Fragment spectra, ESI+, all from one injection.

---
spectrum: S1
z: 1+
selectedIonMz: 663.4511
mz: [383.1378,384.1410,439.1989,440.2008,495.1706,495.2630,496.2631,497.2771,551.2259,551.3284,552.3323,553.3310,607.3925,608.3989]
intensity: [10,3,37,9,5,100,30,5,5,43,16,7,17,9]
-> C42H63O4P, seen as [M+H]+. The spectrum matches Tris(2,4-di-tert-butylphenyl)phosphate, C(C)(C)(C)c1ccc(OP(=O)(Oc2ccc(C(C)(C)C)cc2C(C)(C)C)Oc2ccc(C(C)(C)C)cc2C(C)(C)C)c(C(C)(C)C)c1 (MSI level 2). Compound class: Organic acids and derivatives > Organic phosphoric acids and derivatives. Retention time: 585 s.

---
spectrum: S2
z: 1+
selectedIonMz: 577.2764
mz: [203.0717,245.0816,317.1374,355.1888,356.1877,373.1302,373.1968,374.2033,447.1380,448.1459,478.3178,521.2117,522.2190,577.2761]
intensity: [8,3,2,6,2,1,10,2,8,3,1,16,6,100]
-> C32H42NaO8+; most likely C32H42O8 as [M+Na]+. No structure assigned. Retention time: 459 s.

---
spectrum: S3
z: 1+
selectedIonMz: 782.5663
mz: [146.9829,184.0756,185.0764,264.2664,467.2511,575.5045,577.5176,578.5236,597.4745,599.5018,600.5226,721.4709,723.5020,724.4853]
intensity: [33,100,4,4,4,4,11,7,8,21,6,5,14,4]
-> Composition C42H82NNaO8P+; not identified further. Class: Glycerophospholipids. Retention time: 392 s.

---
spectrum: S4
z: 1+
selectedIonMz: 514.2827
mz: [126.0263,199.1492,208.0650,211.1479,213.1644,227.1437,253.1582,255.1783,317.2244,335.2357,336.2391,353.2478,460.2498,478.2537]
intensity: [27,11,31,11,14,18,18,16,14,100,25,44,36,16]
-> Composition C26H44NO7S+; not identified further. Class: Steroids and steroid derivatives. Retention time: 241 s.

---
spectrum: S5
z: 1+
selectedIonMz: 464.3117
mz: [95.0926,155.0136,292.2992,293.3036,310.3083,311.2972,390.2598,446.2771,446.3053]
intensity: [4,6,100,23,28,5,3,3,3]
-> C23H47NO6P+; most likely C23H46NO6P as [M+H]+. No structure assigned. Class: Glycerophospholipids. Retention time: 369 s.
Ranked candidates for C23H46NO6P [M+H]+: 14% CCCCCC=CCC=CCCCCCCCCNCCOP(=O)(O)OCC(O)CO (in silico); 86% something else

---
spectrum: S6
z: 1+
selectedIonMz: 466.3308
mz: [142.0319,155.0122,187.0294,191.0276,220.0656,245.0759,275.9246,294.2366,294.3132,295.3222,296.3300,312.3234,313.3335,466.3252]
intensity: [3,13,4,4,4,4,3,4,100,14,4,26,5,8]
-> C23H49NO6P+; most likely C23H48NO6P as [M+H]+. No structure assigned. Class: Glycerophospholipids. Retention time: 392 s.
Ranked candidates for C23H48NO6P [M+H]+: 9% CCCCCCCCC=CCCCCCCCCNCCOP(=O)(O)OCC(O)CO (in silico); 91% something else

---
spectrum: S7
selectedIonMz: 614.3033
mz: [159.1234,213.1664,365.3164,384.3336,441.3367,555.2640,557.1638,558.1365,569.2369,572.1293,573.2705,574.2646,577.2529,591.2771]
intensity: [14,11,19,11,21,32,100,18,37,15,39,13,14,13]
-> No confident match or formula. Retention time: 327 s.

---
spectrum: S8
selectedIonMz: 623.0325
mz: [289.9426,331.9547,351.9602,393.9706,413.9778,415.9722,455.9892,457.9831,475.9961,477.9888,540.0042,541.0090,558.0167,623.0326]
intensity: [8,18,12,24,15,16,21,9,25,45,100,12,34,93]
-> Unassigned. Retention time: 287 s.

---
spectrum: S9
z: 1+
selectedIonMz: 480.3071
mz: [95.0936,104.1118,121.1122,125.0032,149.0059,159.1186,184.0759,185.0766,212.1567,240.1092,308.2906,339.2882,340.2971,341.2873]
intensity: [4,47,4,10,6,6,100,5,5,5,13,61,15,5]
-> Composition C23H47NO7P+; not identified further. Class: Glycerophospholipids. Retention time: 361 s.

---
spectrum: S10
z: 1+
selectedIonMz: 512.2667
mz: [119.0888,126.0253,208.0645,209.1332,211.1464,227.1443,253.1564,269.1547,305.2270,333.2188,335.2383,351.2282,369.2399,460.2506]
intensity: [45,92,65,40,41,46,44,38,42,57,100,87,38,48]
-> Composition C26H42NO7S+; not identified further. Class: Steroids and steroid derivatives. Retention time: 237 s.

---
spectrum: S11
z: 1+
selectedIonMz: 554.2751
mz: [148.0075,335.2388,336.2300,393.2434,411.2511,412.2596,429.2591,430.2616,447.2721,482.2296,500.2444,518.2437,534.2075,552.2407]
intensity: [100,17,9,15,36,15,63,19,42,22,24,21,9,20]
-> C26H45NNaO8S+; most likely C26H45NO8S as [M+Na]+. No structure assigned. Class: Steroids and steroid derivatives. Retention time: 240 s.

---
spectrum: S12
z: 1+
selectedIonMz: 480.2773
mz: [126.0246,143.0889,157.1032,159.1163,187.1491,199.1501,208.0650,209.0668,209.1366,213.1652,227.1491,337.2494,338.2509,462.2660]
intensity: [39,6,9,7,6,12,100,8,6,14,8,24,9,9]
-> [M+H-2H2O]+ of C26H45NO7S: Taurocholic acid, CC(CCC(=O)NCCS(=O)(=O)O)C1CCC2C3C(O)CC4CC(O)CCC4(C)C3CC(O)C12C, or an isomer much like it. Class: Steroids and steroid derivatives. Retention time: 252 s.
Ranked candidates for C26H45NO7S [M+H-2H2O]+: 30% CC(CCC(=O)NCCS(=O)(=O)O)C1C(O)CC2C3C(O)CC4CC(O)CCC4(C)C3CCC21C; 18% CC(CCC(=O)NCCS(=O)(=O)O)C1CCC2C3(O)CCC4CC(O)CCC4(C)C3CC(O)C12C; 6% Taurocholic acid, CC(CCC(=O)NCCS(=O)(=O)O)C1CCC2C3C(O)CC4CC(O)CCC4(C)C3CC(O)C12C; 4% CC(CCC(=O)NCCS(=O)(=O)O)C1CCC2(O)C3C(O)CC4CC(O)CCC4(C)C3CCC12C; 42% something else

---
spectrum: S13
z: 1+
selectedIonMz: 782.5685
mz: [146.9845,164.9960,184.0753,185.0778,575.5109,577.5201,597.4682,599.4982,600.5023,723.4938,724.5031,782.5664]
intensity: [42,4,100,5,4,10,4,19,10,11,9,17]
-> Composition C42H82NNaO8P+; not identified further. Class: Glycerophospholipids. Retention time: 423 s.

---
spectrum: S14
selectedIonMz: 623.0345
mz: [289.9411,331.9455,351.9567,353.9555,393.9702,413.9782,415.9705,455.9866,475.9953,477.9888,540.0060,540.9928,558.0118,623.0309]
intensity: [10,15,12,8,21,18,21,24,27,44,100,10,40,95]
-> No annotation. Retention time: 414 s.

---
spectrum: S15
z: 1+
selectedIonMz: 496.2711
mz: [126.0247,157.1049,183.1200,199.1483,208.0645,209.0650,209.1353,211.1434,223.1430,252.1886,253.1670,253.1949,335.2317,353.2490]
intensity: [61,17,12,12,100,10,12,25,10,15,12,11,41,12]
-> Composition C26H42NO6S+; not identified further. Class: Steroids and steroid derivatives. Retention time: 232 s.
Ranked candidates: 6% CC(CCC(=O)NCCS(=O)(=O)O)C1CCC2C3=CCC4CC(O)CCC4(C)C3=CC(O)C21C as [M+H]+ (in silico); 4% CC(CCC(=O)NCCS(=O)(=O)O)C1C(O)CC2C3C(O)CC4CC(=O)CCC4(C)C3CCC21C as [M+H-H2O]+ (in silico); 90% something else

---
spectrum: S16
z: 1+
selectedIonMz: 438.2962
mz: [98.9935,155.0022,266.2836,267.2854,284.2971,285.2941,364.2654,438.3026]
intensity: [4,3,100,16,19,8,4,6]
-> C21H45NO6P+; most likely C21H44NO6P as [M+H]+. No structure assigned. Class: Glycerophospholipids. Retention time: 360 s.

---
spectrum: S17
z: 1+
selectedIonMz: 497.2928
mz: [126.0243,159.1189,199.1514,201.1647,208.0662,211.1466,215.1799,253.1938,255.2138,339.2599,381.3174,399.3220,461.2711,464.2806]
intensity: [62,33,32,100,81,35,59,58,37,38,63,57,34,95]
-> Composition C27H45O6S+; not identified further. Class: Steroids and steroid derivatives. Retention time: 290 s.

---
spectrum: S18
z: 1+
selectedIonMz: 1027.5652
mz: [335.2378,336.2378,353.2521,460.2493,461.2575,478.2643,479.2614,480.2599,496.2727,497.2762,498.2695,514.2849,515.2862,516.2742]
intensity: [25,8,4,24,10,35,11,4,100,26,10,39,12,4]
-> Composition C52H87N2O14S2+; not identified further. Class: Steroids and steroid derivatives. Retention time: 243 s.

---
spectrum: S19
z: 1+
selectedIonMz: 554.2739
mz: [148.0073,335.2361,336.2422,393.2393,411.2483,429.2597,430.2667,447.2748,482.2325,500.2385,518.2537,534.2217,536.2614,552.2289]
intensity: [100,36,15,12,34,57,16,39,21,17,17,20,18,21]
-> Level 3: related to the [M+Na]+ ion of a known compound, CC(CCC(=O)NCCS(=O)(=O)O)C1C(O)CC2C3C(O)CC4CC(O)CCC4(C)C3CCC21C, with +O (+15.9949 Da). Formula C26H45NO8S, [M+Na]+. The formula is firmer than the structure. Retention time: 239 s.

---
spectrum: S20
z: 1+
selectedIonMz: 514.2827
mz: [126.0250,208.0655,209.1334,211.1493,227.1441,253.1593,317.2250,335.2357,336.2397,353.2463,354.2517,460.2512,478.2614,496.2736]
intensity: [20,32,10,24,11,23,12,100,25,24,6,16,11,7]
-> Composition C26H44NO7S+; not identified further. Class: Steroids and steroid derivatives. Retention time: 241 s.

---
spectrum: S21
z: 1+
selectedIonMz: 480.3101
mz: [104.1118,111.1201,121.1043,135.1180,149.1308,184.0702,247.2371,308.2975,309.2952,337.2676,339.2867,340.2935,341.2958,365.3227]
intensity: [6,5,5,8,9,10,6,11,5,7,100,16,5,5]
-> Composition C23H47NO7P+; not identified further. Class: Glycerophospholipids. Retention time: 354 s.

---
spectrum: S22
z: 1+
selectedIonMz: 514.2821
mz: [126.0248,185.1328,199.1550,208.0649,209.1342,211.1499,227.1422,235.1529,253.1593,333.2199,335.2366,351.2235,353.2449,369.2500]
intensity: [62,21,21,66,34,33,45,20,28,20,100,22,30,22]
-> C26H44NO7S+; most likely C26H43NO7S as [M+H]+. No structure assigned. Class: Steroids and steroid derivatives. Retention time: 239 s.
Ranked candidates for C26H43NO7S [M+H]+: 49% 7-oxo-taurodeoxycholate, CC(CCC(=O)NCCS(=O)(=O)O)C1CCC2C3C(=O)CC4CC(O)CCC4(C)C3CC(O)C12C; 3% CC(CCC(=O)NCCS(=O)(=O)O)C1CCC23C4C(CC(O)C12C)C1(C)CCC(O)CC1CC43O; 48% something else

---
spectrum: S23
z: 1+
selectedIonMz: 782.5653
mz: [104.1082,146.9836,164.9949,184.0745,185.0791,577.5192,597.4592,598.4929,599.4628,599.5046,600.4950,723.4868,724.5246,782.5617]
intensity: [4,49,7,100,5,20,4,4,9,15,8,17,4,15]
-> Composition C42H82NNaO8P+; not identified further. Class: Glycerophospholipids. Retention time: 394 s.

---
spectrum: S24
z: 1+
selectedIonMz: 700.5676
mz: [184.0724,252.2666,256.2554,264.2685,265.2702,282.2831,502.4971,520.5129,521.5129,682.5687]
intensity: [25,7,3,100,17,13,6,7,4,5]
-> Head-group and chain ions give hexosylceramide: HexCer 18:1;O2/16:0, C40H77NO8, [M+H]+. Retention time: 518 s.

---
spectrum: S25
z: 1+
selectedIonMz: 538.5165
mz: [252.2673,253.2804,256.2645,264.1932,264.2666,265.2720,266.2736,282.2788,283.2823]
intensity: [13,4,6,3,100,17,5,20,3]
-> ceramide; Cer 18:1;O2/16:0; C34H67NO3; [M+H]+. Retention time: 562 s.

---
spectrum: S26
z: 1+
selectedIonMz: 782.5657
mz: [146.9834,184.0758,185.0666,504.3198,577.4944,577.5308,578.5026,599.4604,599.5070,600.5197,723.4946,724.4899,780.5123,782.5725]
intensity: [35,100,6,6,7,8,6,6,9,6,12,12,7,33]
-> Composition C42H82NNaO8P+; not identified further. Class: Glycerophospholipids. Retention time: 371 s.

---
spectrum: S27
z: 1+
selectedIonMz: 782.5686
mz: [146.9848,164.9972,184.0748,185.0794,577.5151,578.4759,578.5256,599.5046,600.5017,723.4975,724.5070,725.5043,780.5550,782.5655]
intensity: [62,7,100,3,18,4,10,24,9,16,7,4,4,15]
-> Composition C42H82NNaO8P+; not identified further. Class: Glycerophospholipids. Retention time: 421 s.

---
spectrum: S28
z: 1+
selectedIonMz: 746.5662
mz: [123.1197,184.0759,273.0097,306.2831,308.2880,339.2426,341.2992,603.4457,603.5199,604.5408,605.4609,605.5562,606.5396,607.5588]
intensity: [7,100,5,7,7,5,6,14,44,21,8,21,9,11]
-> Composition C41H81NO8P+; not identified further. Class: Glycerophospholipids. Retention time: 410 s.

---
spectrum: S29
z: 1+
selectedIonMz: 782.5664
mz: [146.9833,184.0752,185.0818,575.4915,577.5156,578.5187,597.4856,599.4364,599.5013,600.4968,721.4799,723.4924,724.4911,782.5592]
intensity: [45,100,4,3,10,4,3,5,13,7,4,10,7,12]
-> Composition C42H82NNaO8P+; not identified further. Class: Glycerophospholipids. Retention time: 405 s.

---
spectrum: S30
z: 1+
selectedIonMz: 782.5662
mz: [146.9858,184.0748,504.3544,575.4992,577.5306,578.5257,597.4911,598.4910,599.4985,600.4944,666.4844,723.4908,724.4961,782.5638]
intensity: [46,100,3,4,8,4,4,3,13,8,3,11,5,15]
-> Composition C42H82NNaO8P+; not identified further. Class: Glycerophospholipids. Retention time: 403 s.

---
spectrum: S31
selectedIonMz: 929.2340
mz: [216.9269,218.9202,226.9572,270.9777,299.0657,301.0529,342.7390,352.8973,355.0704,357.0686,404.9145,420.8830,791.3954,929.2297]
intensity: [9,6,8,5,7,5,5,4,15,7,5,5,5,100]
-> No annotation. Retention time: 580 s.

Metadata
Source given for the study: animalia
Mass spectrometer: maXis
Preparation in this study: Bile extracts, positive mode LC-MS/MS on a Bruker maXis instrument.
Method: positive mode LC-MS/MS, maXis
Material: bile
Title: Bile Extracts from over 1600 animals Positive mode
